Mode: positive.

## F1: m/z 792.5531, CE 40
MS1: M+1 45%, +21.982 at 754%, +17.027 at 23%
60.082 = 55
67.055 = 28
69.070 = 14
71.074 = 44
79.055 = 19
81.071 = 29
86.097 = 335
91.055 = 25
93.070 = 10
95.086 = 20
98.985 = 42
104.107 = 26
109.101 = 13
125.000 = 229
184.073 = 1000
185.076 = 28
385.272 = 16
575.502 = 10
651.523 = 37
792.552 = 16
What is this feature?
Composition C45H79NO8P+; not identified further. Class: Glycerophospholipids. Retention 6.1 min.
Peak assignments: 792.552 = C45H79NO8P+ (precursor) | 184.073 = C5H15NO4P+ | 125.000 = C2H6O4P+ | 98.985 = H4O4P+ | 86.097 = C5H12N+ | 60.082 = C3H10N+

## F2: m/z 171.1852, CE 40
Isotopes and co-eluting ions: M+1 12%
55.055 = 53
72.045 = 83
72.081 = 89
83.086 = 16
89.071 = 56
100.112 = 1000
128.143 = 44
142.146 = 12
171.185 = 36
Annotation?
Ion C10H23N2+, likely [M+H]+ of C10H22N2; structure open. Retention 6.2 min.
Peak assignments: 171.185 = C10H23N2+ (precursor) | 128.143 = C8H18N+ (C2H5N lost) | 100.112 = C6H14N+ (C4H9N lost) | 72.081 = C4H10N+ (C6H13N lost) | 55.055 = C4H7+

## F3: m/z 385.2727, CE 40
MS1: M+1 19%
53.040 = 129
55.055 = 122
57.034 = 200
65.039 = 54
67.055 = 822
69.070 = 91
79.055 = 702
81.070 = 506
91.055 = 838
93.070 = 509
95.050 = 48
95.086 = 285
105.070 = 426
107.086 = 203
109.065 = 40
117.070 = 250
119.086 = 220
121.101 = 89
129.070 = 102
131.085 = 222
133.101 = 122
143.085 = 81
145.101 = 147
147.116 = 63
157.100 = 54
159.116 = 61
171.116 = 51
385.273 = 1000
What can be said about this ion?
Composition C25H37O3+; not identified further. Retention 6.2 min.
Peak assignments: 385.273 = C25H37O3+ (precursor) | 159.116 = C12H15+ | 145.101 = C11H13+ | 143.085 = C11H11+ | 133.101 = C10H13+ | 131.085 = C10H11+ | 129.070 = C10H9+ | 121.101 = C9H13+ | 119.086 = C9H11+ | 117.070 = C9H9+ | 109.065 = C7H9O+ | 107.086 = C8H11+ | 105.070 = C8H9+ | 95.086 = C7H11+ | 95.050 = C6H7O+ | 93.070 = C7H9+ | 91.055 = C7H7+ | 81.070 = C6H9+ | 79.055 = C6H7+ | 69.070 = C5H9+ | 67.055 = C5H7+ | 65.039 = C5H5+ | 57.034 = C3H5O+ | 55.055 = C4H7+ | 53.040 = C4H5+

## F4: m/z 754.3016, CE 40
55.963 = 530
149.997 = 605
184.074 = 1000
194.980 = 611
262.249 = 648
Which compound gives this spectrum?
Not annotated. Retention 6.3 min.

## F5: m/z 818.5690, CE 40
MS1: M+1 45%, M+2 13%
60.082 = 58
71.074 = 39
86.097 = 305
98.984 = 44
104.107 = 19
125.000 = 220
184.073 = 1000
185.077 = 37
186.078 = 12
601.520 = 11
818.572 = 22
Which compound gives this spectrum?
Composition C47H81NO8P+; not identified further. Retention 6.1 min.
Peak assignments: 818.572 = C47H81NO8P+ (precursor) | 184.073 = C5H15NO4P+ | 125.000 = C2H6O4P+ | 98.984 = H4O4P+ | 86.097 = C5H12N+ | 60.082 = C3H10N+

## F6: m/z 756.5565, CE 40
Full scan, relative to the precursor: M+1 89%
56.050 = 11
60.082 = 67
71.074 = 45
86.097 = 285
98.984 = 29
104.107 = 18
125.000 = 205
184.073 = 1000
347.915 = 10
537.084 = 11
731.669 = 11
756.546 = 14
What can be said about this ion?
PC 34:3, C42H78NO8P, [M+H]+; phosphatidylcholine by its class-specific fragments. Retention 6.3 min.
Peak assignments: 184.073 = C5H15NO4P+ | 125.000 = C2H6O4P+ | 86.097 = C5H12N+ | 60.082 = C3H10N+

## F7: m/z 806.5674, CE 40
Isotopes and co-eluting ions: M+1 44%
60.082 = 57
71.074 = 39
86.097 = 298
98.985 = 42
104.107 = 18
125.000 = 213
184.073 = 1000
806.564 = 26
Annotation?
Fragments are those of a phosphatidylcholine. Mass fits PC 38:6, C46H80NO8P, as [M+H]+. Retention 6.0 min.
Peak assignments: 806.564 = C46H81NO8P+ (precursor) | 184.073 = C5H15NO4P+ | 125.000 = C2H6O4P+ | 98.985 = H4O4P+ | 86.097 = C5H12N+ | 60.082 = C3H10N+

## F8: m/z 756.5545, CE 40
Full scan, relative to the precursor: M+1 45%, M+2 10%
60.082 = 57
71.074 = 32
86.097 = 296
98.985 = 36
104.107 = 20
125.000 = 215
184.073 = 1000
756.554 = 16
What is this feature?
Fragments are those of a phosphatidylcholine. Mass fits PC 34:3, C42H78NO8P, as [M+H]+. Retention 6.1 min.
Peak assignments: 756.554 = C42H79NO8P+ (precursor) | 184.073 = C5H15NO4P+ | 125.000 = C2H6O4P+ | 86.097 = C5H12N+ | 60.082 = C3H10N+

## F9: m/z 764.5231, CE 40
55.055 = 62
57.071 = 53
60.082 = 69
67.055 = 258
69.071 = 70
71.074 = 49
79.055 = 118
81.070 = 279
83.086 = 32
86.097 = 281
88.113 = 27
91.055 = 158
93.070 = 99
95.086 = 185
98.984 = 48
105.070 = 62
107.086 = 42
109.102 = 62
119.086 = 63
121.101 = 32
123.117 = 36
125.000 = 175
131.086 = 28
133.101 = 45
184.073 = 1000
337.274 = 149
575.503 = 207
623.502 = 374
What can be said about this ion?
Composition C43H75NO8P+; not identified further. Class: Glycerophospholipids. Retention 6.0 min.
Peak assignments: 575.503 = C37H67O4+ | 337.274 = C21H37O3+ | 184.073 = C5H15NO4P+ | 133.101 = C10H13+ | 125.000 = C2H6O4P+ | 119.086 = C9H11+ | 109.102 = C8H13+ | 107.086 = C8H11+ | 105.070 = C8H9+ | 98.984 = H4O4P+ | 95.086 = C7H11+ | 93.070 = C7H9+ | 91.055 = C7H7+ | 86.097 = C5H12N+ | 81.070 = C6H9+ | 79.055 = C6H7+ | 69.071 = C5H9+ | 67.055 = C5H7+ | 60.082 = C3H10N+ | 57.071 = C4H9+ | 55.055 = C4H7+

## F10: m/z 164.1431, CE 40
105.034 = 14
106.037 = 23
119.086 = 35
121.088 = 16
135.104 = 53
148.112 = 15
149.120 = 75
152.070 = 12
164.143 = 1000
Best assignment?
Ion C11H18N+, likely [M+H]+ of C11H17N; structure open. Retention 6.2 min.
Peak assignments: 164.143 = C11H18N+ (precursor) | 149.120 = C10H15N+• | 148.112 = C10H14N+ (CH4 lost) | 135.104 = C9H13N+• | 121.088 = C8H11N+• | 119.086 = C9H11+ (C2H7N lost)

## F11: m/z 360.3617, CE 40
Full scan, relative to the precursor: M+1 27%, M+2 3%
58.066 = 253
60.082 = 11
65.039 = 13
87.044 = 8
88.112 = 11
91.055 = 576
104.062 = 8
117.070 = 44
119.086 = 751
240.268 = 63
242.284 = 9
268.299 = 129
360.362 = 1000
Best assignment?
Composition C25H46N+; not identified further. Class: Benzene and substituted derivatives. Retention 6.1 min.
Peak assignments: 360.362 = C25H46N+ (precursor) | 268.299 = C18H38N+ (C7H8 lost) | 240.268 = C16H34N+ | 119.086 = C9H11+ | 117.070 = C9H9+ | 91.055 = C7H7+ | 58.066 = C3H8N+

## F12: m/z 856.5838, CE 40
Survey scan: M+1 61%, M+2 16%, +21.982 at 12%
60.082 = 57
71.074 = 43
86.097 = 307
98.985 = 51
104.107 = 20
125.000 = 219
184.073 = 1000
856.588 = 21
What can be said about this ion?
Fragments are those of a phosphatidylcholine. Mass fits PC 42:9, C50H82NO8P, as [M+H]+. Retention 6.0 min.
Peak assignments: 856.588 = C50H83NO8P+ (precursor) | 184.073 = C5H15NO4P+ | 125.000 = C2H6O4P+ | 98.985 = H4O4P+ | 86.097 = C5H12N+ | 60.082 = C3H10N+

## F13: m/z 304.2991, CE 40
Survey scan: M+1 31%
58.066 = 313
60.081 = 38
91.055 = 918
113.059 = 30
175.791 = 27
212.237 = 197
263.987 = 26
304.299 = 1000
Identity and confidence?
Composition C21H38N+; not identified further. Class: Benzene and substituted derivatives. Retention 5.9 min.
Peak assignments: 304.299 = C21H38N+ (precursor) | 212.237 = C14H30N+ (C7H8 lost) | 91.055 = C7H7+ | 60.081 = C3H10N+ | 58.066 = C3H8N+

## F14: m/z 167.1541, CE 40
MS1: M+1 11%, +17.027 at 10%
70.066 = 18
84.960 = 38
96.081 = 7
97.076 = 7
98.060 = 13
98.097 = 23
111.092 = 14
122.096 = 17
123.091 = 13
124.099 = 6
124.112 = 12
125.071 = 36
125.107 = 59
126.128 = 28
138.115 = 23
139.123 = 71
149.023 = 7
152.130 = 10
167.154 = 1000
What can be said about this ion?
Composition C10H19N2+; not identified further. Retention 6.1 min.
Peak assignments: 167.154 = C10H19N2+ (precursor) | 139.123 = C8H15N2+ (C2H4 lost) | 126.128 = C8H16N+ (C2H3N lost) | 125.107 = C7H13N2+ (C3H6 lost) | 124.112 = C8H14N+ (C2H5N lost) | 123.091 = C7H11N2+ (C3H8 lost) | 122.096 = C8H12N+ (C2H7N lost) | 111.092 = C6H11N2+ (C4H8 lost) | 98.097 = C6H12N+ (C4H7N lost) | 97.076 = C5H9N2+ (C5H10 lost) | 96.081 = C6H10N+ (C4H9N lost) | 70.066 = C4H8N+ (C6H11N lost)

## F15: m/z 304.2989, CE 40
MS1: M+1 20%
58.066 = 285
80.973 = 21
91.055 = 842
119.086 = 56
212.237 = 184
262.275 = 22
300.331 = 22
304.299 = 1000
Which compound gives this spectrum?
[M]+ of C21H38N: Benzododecinium, CCCCCCCCCCCC[N+](C)(C)Cc1ccccc1, or an isomer much like it. Class: Benzene and substituted derivatives. Retention 6.2 min.
Peak assignments: 304.299 = C21H38N+ (precursor) | 212.237 = C14H30N+ (C7H8 lost) | 119.086 = C9H11+ | 91.055 = C7H7+ | 58.066 = C3H8N+
Structure candidates for C21H38N [M]+, most likely first: 97% Benzododecinium, CCCCCCCCCCCC[N+](C)(C)Cc1ccccc1 | 3% other

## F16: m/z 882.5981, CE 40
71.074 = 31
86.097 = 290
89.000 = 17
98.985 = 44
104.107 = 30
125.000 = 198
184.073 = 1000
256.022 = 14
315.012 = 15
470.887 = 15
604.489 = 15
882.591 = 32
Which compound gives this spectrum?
PC 44:10, C52H84NO8P, [M+H]+; phosphatidylcholine by its class-specific fragments. Sum composition; the individual chains are not resolved. Retention 6.3 min.
Peak assignments: 184.073 = C5H15NO4P+ | 125.000 = C2H6O4P+ | 98.985 = H4O4P+ | 86.097 = C5H12N+

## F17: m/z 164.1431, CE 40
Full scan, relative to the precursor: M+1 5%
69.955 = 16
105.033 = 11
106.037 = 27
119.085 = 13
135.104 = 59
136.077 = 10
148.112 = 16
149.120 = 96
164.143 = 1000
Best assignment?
Ion C11H18N+, likely [M+H]+ of C11H17N; structure open. Retention 6.0 min.
Peak assignments: 164.143 = C11H18N+ (precursor) | 149.120 = C10H15N+• | 148.112 = C10H14N+ (CH4 lost) | 135.104 = C9H13N+• | 119.085 = C9H11+ (C2H7N lost)

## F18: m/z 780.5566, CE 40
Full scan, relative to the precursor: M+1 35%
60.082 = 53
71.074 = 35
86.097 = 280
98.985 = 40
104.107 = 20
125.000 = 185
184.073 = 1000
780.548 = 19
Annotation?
PC 36:5, C44H78NO8P, [M+H]+; phosphatidylcholine by its class-specific fragments. Retention 6.1 min.
Peak assignments: 780.548 = C44H79NO8P+ (precursor) | 184.073 = C5H15NO4P+ | 125.000 = C2H6O4P+ | 86.097 = C5H12N+ | 60.082 = C3H10N+

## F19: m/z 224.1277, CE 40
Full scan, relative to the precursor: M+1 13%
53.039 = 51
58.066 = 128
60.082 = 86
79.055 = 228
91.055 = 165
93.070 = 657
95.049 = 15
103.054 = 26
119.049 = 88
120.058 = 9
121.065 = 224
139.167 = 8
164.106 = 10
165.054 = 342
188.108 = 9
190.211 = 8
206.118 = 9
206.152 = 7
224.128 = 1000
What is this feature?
Composition C12H18NO3+; not identified further. Retention 6.1 min.
Peak assignments: 224.128 = C12H18NO3+ (precursor) | 165.054 = C9H9O3+ (C3H9N lost) | 121.065 = C8H9O+ | 119.049 = C8H7O+ | 103.054 = C8H7+ | 93.070 = C7H9+ | 91.055 = C7H7+ | 79.055 = C6H7+ | 60.082 = C3H10N+ | 58.066 = C3H8N+ | 53.039 = C4H5+
Structure candidates for C12H18NO3 [M]+, most likely first: 10% tyrosine betaine, C[N+](C)(C)C(Cc1ccc(O)cc1)C(=O)O | 5% C[N+](C)(C)CC(OC(=O)O)c1ccccc1 (in silico) | 85% other

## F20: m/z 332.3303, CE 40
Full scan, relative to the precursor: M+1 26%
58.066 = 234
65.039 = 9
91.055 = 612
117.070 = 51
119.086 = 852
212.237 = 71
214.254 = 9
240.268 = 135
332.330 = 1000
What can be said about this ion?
Tentative composition C23H42N+. Retention 6.0 min.
Peak assignments: 332.330 = C23H42N+ (precursor) | 240.268 = C16H34N+ (C7H8 lost) | 212.237 = C14H30N+ | 119.086 = C9H11+ | 117.070 = C9H9+ | 91.055 = C7H7+ | 58.066 = C3H8N+

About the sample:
Sample origin: Mus musculus
Instrument: Thermo Q Exactive Plus Orbitrap
Treatment: sham surgery (control)
Method: positive ion mode, reversed phase C18
Material: heart
Time: 3 days post-surgery
Genotype: Fgf21 floxed control (wild type)
Run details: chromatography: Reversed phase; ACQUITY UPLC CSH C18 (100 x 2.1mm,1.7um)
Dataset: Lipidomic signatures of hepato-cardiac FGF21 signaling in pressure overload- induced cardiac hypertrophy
